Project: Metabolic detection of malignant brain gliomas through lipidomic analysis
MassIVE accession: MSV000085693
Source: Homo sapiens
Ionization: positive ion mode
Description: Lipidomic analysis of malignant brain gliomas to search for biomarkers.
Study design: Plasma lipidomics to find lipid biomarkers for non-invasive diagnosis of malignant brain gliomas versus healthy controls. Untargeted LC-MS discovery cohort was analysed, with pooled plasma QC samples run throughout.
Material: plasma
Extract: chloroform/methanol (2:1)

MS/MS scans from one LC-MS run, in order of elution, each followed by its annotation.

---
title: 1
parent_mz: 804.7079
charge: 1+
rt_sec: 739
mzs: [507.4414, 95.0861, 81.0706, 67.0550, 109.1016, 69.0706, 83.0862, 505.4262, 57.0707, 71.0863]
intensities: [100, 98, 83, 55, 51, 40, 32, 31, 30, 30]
assignment: ["C32H59O4+", "C7H11+", "C6H9+", "C5H7+", "C8H13+", "C5H9+", "C6H11+", "C32H57O4+", "C4H9+", "C5H11+"]
Result: triacylglycerol; TG 47:3; C50H90O6; [M+NH4]+.

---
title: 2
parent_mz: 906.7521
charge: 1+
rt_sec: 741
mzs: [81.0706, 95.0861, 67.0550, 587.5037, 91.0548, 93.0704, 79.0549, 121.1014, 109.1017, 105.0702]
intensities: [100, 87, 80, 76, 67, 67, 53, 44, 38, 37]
assignment: ["C6H9+", "C7H11+", "C5H7+", "C38H67O4+", "C7H7+", "C7H9+", "C6H7+", "C9H13+", "C8H13+", "C8H9+"]
Result: Level 3: TG 55:8 | C58H96O6 | [M+NH4]+.

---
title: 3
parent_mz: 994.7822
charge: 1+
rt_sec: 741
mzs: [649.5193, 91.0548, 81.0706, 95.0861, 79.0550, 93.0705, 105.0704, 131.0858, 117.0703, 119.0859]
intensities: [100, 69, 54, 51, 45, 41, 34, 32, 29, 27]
assignment: ["C43H69O4+", "C7H7+", "C6H9+", "C7H11+", "C6H7+", "C7H9+", "C8H9+", "C10H11+", "C9H9+", "C9H11+"]
Result: Composition C65H104NO6+; not identified further. (p = 1.00)

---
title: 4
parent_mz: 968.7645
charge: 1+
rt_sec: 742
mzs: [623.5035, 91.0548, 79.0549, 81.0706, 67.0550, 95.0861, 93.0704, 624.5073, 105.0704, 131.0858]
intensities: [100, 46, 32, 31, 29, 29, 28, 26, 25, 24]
assignment: ["C41H67O4+", "C7H7+", "C6H7+", "C6H9+", "C5H7+", "C7H11+", "C7H9+", null, "C8H9+", "C10H11+"]
Result: Composition C63H102NO6+; not identified further. Class: Glycerolipids. (p = 1.00)

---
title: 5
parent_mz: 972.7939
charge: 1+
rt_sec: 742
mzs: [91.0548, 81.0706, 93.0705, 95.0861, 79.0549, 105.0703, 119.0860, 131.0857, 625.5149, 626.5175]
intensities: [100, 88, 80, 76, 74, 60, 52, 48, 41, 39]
assignment: ["C7H7+", "C6H9+", "C7H9+", "C7H11+", "C6H7+", "C8H9+", "C9H11+", "C10H11+", null, null]
Result: Composition C61H107NNaO6+; not identified further. This ion alone may not settle the call. (p = 0.91)

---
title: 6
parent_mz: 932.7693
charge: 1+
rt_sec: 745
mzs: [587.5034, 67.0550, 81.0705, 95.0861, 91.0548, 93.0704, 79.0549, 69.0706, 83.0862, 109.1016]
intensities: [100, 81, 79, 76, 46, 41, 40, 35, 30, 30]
assignment: ["C38H67O4+", "C5H7+", "C6H9+", "C7H11+", "C7H7+", "C7H9+", "C6H7+", "C5H9+", "C6H11+", "C8H13+"]
Result: Composition C60H102NO6+; not identified further. Class: Glycerolipids. (p = 0.99)

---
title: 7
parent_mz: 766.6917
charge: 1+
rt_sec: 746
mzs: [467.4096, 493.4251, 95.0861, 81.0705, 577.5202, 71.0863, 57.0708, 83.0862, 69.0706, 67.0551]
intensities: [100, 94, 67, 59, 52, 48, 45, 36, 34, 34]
assignment: ["C29H55O4+", "C31H57O4+", "C7H11+", "C6H9+", "C37H69O4+", "C5H11+", "C4H9+", "C6H11+", "C5H9+", "C5H7+"]
Result: [M+NH4]+ of TG 44:1, C47H88O6 (rule-based lipid annotation).

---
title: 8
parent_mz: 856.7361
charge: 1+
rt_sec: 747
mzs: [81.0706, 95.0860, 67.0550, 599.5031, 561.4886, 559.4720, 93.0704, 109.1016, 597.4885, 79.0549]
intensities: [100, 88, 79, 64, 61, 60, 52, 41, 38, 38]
assignment: ["C6H9+", "C7H11+", "C5H7+", "C39H67O4+", "C36H65O4+", "C36H63O4+", "C7H9+", "C8H13+", "C39H65O4+", "C6H7+"]
Result: Lipid: TG 51:5 (C54H94O6, [M+NH4]+).

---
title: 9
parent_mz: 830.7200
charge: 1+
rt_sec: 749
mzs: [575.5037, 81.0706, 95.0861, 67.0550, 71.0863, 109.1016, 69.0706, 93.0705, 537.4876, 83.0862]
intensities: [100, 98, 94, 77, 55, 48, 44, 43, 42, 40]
assignment: ["C37H67O4+", "C6H9+", "C7H11+", "C5H7+", "C5H11+", "C8H13+", "C5H9+", "C7H9+", "C34H65O4+", "C6H11+"]
Result: Level 3: TG 49:4 | C52H92O6 | [M+NH4]+.

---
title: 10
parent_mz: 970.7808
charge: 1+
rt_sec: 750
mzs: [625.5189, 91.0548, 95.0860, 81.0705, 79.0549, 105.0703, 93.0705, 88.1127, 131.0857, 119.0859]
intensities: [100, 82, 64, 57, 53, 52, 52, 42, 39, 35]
assignment: ["C41H69O4+", "C7H7+", "C7H11+", "C6H9+", "C6H7+", "C8H9+", "C7H9+", null, "C10H11+", "C9H11+"]
Result: Composition C63H104NO6+; not identified further. Class: Glycerolipids. (p = 0.99)

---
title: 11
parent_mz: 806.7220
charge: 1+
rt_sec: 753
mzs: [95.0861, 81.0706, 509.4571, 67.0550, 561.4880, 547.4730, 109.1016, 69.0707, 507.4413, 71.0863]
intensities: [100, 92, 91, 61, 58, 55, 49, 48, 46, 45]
assignment: ["C7H11+", "C6H9+", "C32H61O4+", "C5H7+", "C36H65O4+", "C35H63O4+", "C8H13+", "C5H9+", "C32H59O4+", "C5H11+"]
Result: [M+NH4]+ of TG 47:2, C50H92O6 (rule-based lipid annotation).

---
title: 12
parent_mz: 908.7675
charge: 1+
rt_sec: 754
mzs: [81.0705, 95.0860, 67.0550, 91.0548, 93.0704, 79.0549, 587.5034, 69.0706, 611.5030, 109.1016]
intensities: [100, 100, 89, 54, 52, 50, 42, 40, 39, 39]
assignment: ["C6H9+", "C7H11+", "C5H7+", "C7H7+", "C7H9+", "C6H7+", "C38H67O4+", "C5H9+", "C40H67O4+", "C8H13+"]
Result: triacylglycerol; TG 55:7; C58H98O6; [M+NH4]+.

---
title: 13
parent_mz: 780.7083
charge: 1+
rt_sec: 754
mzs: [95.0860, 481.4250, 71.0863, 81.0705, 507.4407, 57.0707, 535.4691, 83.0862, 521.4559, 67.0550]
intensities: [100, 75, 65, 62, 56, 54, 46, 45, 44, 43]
assignment: ["C7H11+", "C30H57O4+", "C5H11+", "C6H9+", "C32H59O4+", "C4H9+", null, "C6H11+", "C33H61O4+", "C5H7+"]
Result: Composition C48H94NO6+; not identified further. Class: Glycerolipids. (p = 1.00)

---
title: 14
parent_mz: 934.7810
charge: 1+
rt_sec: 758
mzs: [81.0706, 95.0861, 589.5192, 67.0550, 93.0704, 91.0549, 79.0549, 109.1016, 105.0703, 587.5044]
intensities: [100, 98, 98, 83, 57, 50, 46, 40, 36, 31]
assignment: ["C6H9+", "C7H11+", "C38H69O4+", "C5H7+", "C7H9+", "C7H7+", "C6H7+", "C8H13+", "C8H9+", "C38H67O4+"]
Result: triacylglycerol; TG 57:8; C60H100O6; [M+NH4]+.

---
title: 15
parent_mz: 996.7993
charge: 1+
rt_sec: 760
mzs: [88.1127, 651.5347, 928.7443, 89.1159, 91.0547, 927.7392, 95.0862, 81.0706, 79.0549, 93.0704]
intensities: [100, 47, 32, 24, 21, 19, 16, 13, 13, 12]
assignment: [null, "C43H71O4+", "C60H98NO6+", null, "C7H7+", "C60H97NO6+•", "C7H11+", "C6H9+", "C6H7+", "C7H9+"]
Result: Composition C65H106NO6+; not identified further. (p = 0.99)

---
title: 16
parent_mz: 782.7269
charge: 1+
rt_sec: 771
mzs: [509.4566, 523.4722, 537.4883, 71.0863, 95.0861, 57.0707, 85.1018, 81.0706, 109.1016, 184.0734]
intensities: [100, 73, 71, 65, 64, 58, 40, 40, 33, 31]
assignment: ["C32H61O4+", "C33H63O4+", "C34H65O4+", "C5H11+", "C7H11+", "C4H9+", "C6H13+", "C6H9+", "C8H13+", null]
Result: [M+NH4]+ of TG 45:0, C48H92O6 (rule-based lipid annotation). Sum composition; the individual chains are not resolved.

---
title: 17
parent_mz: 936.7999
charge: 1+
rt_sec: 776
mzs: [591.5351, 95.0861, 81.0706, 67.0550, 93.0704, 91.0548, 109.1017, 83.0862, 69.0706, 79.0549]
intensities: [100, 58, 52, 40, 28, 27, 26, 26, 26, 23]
assignment: ["C38H71O4+", "C7H11+", "C6H9+", "C5H7+", "C7H9+", "C7H7+", "C8H13+", "C6H11+", "C5H9+", "C6H7+"]
Result: [M+NH4]+ of TG 57:7, C60H102O6 (rule-based lipid annotation).

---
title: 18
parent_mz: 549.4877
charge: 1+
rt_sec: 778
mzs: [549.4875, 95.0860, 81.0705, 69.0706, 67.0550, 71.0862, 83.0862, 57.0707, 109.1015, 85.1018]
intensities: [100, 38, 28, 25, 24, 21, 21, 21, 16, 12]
assignment: ["C35H65O4+ precursor", "C7H11+", "C6H9+", "C5H9+", "C5H7+", "C5H11+", "C6H11+", "C4H9+", "C8H13+", "C6H13+"]
Result: Composition C35H65O4+; not identified further. Class: Glycerolipids. (p = 1.00)

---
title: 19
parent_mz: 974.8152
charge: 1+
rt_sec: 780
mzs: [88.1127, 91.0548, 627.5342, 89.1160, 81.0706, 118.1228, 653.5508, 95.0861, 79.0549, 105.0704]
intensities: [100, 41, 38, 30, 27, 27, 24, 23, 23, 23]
assignment: [null, "C7H7+", "C41H71O4+", null, "C6H9+", null, "C43H73O4+", "C7H11+", "C6H7+", "C8H9+"]
Result: Composition C63H108NO6+; not identified further. Class: Glycerolipids. (p = 0.97)

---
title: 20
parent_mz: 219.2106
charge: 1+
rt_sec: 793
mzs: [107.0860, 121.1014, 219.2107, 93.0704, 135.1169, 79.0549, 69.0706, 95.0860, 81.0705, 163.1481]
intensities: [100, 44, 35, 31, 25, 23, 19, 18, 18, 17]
assignment: ["C8H11+", "C9H13+", "C16H27+ precursor", "C7H9+", "C10H15+", "C6H7+", "C5H9+", "C7H11+", "C6H9+", "C12H19+"]
Result: Composition C16H27+; not identified further. (p = 0.99)

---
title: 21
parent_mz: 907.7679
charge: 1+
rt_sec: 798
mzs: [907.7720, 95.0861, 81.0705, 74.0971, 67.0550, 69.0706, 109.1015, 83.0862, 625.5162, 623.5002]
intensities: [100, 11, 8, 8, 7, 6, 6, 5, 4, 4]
assignment: ["C57H104NaO6+ precursor", "C7H11+", "C6H9+", null, "C5H7+", "C5H9+", "C8H13+", "C6H11+", "C39H70NaO4+", "C39H68NaO4+"]
Result: C57H104NaO6+; most likely C57H104O6 as [M+Na]+. No structure assigned. Class: Glycerolipids. (p = 0.97)

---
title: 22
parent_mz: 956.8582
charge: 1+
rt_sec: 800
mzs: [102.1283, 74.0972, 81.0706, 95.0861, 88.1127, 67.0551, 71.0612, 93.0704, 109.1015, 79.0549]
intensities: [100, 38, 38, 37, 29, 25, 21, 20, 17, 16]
assignment: [null, null, "C6H9+", "C7H11+", null, "C5H7+", null, "C7H9+", "C8H13+", "C6H7+"]
Result: Composition C61H114NO6+; not identified further. Class: Glycerolipids. (p = 0.99)

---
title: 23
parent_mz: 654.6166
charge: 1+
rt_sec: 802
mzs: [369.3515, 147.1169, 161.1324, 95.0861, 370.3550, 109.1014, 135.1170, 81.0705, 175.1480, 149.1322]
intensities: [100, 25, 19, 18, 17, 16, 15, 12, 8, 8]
assignment: ["C27H45+", "C11H15+", "C12H17+", "C7H11+", null, "C8H13+", "C10H15+", "C6H9+", "C13H19+", "C11H17+"]
Result: Fragments are those of a cholesteryl ester. Mass fits CE 17:1, C44H76O2, as [M+NH4]+. The chain is known only by its carbons and double bonds.

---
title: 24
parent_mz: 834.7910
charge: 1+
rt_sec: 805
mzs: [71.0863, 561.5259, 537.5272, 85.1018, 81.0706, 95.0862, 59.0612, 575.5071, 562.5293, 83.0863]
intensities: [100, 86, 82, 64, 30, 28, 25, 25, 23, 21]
assignment: ["C5H11+", "C37H69O3+", "C35H69O3+", "C6H13+", "C6H9+", "C7H11+", null, null, null, "C6H11+"]
Result: C53H104NO5+; most likely C53H100O5 as [M+NH4]+. No structure assigned. Class: Glycerolipids. (p = 0.99)

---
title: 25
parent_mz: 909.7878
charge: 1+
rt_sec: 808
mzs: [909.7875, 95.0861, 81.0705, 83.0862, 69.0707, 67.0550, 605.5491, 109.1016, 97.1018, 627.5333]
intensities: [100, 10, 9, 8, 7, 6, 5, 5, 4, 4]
assignment: ["C57H106NaO6+ precursor", "C7H11+", "C6H9+", "C6H11+", "C5H9+", "C5H7+", "C37H74NaO4+", "C8H13+", "C7H13+", "C39H72NaO4+"]
Result: C57H106NaO6+; most likely C57H106O6 as [M+Na]+. No structure assigned. Class: Glycerolipids. (p = 0.93)

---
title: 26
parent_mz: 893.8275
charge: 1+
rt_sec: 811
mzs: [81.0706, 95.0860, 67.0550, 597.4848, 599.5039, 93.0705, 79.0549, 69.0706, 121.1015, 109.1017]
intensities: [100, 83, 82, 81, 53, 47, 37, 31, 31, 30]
assignment: ["C6H9+", "C7H11+", "C5H7+", "C34H65N2O6+", "C34H67N2O6+", "C7H9+", "C6H7+", "C5H9+", "C9H13+", "C8H13+"]
Result: Composition C55H109N2O6+; not identified further. This ion alone may not settle the call. (p = 0.93)

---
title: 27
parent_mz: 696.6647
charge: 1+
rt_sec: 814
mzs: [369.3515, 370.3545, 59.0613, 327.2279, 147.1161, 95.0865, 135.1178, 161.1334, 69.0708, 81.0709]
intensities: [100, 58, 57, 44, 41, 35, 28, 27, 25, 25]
assignment: ["C27H45+", null, null, null, null, "C7H11+", "C10H15+", "C12H17+", "C5H9+", "C6H9+"]
Result: CE 20:1, C47H82O2, [M+NH4]+; cholesteryl ester by its class-specific fragments.

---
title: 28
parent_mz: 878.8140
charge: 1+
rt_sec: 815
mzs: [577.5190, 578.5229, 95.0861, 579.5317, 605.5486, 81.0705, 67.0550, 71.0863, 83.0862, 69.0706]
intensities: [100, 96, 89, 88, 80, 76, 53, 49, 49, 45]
assignment: ["C37H69O4+", null, "C7H11+", null, null, "C6H9+", "C5H7+", "C5H11+", "C6H11+", "C5H9+"]
Result: C55H108NO6+; most likely C55H104O6 as [M+NH4]+. No structure assigned. Class: Glycerolipids. (p = 0.99)

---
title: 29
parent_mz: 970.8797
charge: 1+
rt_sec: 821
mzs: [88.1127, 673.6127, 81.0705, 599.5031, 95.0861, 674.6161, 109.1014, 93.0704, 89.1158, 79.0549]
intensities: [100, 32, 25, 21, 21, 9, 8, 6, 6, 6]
assignment: [null, "C44H81O4+", "C6H9+", "C39H67O4+", "C7H11+", null, "C8H13+", "C7H9+", null, "C6H7+"]
Result: Composition C62H116NO6+; not identified further. Class: Glycerolipids. (p = 1.00)

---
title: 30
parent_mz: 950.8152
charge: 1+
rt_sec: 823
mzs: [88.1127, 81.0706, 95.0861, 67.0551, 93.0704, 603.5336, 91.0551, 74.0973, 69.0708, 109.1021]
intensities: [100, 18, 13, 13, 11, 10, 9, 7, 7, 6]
assignment: [null, "C6H9+", "C7H11+", "C5H7+", "C7H9+", "C39H71O4+", "C7H7+", null, "C5H9+", "C8H13+"]
Result: Composition C61H108NO6+; not identified further. Class: Glycerolipids. (p = 0.98)

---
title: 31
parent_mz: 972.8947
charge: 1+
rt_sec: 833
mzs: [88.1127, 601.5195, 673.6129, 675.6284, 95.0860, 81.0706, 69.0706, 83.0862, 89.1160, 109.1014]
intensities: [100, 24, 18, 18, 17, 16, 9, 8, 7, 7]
assignment: [null, "C39H69O4+", "C44H81O4+", "C44H83O4+", "C7H11+", "C6H9+", "C5H9+", "C6H11+", null, "C8H13+"]
Result: Composition C62H118NO6+; not identified further. (p = 0.98)

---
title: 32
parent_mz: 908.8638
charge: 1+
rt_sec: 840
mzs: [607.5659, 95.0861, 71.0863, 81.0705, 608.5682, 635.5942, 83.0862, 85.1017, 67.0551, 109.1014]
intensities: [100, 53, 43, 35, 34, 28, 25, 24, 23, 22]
assignment: ["C39H75O4+", "C7H11+", "C5H11+", "C6H9+", null, null, "C6H11+", "C6H13+", "C5H7+", "C8H13+"]
Result: Composition C57H114NO6+; not identified further. Class: Glycerolipids. (p = 1.00)

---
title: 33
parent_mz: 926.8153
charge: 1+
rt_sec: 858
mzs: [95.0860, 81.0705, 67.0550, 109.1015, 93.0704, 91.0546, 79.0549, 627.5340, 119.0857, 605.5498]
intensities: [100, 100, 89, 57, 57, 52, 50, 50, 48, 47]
assignment: ["C7H11+", "C6H9+", "C5H7+", "C8H13+", "C7H9+", "C7H7+", "C6H7+", "C41H71O4+", "C9H11+", "C39H73O4+"]
Result: Composition C59H108NO6+; not identified further. Class: Glycerolipids. (p = 1.00)

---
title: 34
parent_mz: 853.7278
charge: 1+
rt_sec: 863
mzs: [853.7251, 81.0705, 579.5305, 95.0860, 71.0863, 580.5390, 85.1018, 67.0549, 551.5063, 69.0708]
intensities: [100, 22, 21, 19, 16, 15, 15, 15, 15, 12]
assignment: ["C53H98NaO6+ precursor", "C6H9+", null, "C7H11+", "C5H11+", null, "C6H13+", "C5H7+", null, "C5H9+"]
Result: Ion formula probably C53H98NaO6+.

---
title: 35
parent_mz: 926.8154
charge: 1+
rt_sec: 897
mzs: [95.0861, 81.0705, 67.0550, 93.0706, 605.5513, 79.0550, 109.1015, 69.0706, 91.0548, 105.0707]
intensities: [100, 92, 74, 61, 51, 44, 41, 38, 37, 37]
assignment: ["C7H11+", "C6H9+", "C5H7+", "C7H9+", "C39H73O4+", "C6H7+", "C8H13+", "C5H9+", "C7H7+", "C8H9+"]
Result: Composition C59H108NO6+; not identified further. Class: Glycerolipids. (p = 1.00)

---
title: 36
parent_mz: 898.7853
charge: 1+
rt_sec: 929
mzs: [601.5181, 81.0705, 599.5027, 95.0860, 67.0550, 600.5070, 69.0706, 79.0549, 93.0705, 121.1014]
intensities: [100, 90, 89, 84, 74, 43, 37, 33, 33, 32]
assignment: ["C39H69O4+", "C6H9+", "C39H67O4+", "C7H11+", "C5H7+", null, "C5H9+", "C6H7+", "C7H9+", "C9H13+"]
Result: Composition C57H104NO6+; not identified further. (p = 1.00)

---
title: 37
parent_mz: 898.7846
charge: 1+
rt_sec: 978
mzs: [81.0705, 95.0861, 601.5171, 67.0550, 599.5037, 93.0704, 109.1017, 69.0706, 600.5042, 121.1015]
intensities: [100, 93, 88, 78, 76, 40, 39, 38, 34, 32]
assignment: ["C6H9+", "C7H11+", null, "C5H7+", "C39H67O4+", "C7H9+", "C8H13+", "C5H9+", null, "C9H13+"]
Result: Composition C57H104NO6+; not identified further. Class: Glycerolipids. (p = 1.00)
